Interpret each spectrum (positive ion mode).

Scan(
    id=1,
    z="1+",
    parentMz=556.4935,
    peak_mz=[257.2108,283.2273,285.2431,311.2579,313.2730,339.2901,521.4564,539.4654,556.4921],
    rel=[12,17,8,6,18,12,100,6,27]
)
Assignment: C33H66NO5+; most likely C33H62O5 as [M+NH4]+. No structure assigned. Likely class: Glycerolipids. Confidence 0.99. RT = 6.9 min.
Peak assignments: 257.2108 = C15H29O3+; 283.2273 = C17H31O3+; 285.2431 = C17H33O3+; 311.2579 = C19H35O3+; 313.2730 = C19H37O3+; 339.2901 = C21H39O3+; 521.4564 = C33H61O4+ loss of H2O + NH3; 539.4654 = C33H63O5+ loss of NH3; 556.4921 = C33H66NO5+ (precursor)

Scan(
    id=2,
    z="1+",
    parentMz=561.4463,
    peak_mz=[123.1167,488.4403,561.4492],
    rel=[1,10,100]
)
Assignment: Tentative composition C33H62NaO5+. RT = 6.9 min.
Peak assignments: 123.1167 = C9H15+; 561.4492 = C33H62NaO5+ (precursor)

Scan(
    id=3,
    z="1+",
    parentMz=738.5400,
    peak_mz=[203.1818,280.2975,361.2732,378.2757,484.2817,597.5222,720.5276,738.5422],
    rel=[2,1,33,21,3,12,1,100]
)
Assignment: C42H77NO7P+; most likely C42H76NO7P as [M+H]+. No structure assigned. Confidence 0.99. RT = 6.9 min.
Peak assignments: 361.2732 = C23H37O3+; 378.2757 = C19H41NO4P+; 484.2817 = C25H43NO6P+; 597.5222 = C40H69O3+ loss of C2H8NO4P; 738.5422 = C42H77NO7P+ (precursor)

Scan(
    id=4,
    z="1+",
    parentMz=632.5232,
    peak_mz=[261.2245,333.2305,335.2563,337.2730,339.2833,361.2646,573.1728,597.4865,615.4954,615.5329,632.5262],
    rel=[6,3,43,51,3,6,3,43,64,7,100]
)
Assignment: Lipid: DG 18:2_18:3 (C39H66O5, [M+NH4]+). RT = 6.9 min.
Peak assignments: 335.2563 = C21H35O3+; 337.2730 = C21H37O3+; 597.4865 = C39H65O4+ loss of H2O + NH3; 615.4954 = C39H67O5+ loss of NH3; 632.5262 = C39H70NO5+ (precursor)

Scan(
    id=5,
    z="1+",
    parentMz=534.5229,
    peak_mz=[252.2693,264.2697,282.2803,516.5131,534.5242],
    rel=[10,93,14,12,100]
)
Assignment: Ion formula C35H68NO2+; adduct and structure open. Confidence 1.00. RT = 7.1 min.
Peak assignments: 252.2693 = C17H34N+; 264.2697 = C18H34N+; 282.2803 = C18H36NO+; 516.5131 = C35H66NO+ loss of H2O; 534.5242 = C35H68NO2+ (precursor)

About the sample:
Organism: Homo sapiens
Run details: treatment: before acute exercise; material: subcutaneous adipose tissue; method: QTOF positive mode
Project: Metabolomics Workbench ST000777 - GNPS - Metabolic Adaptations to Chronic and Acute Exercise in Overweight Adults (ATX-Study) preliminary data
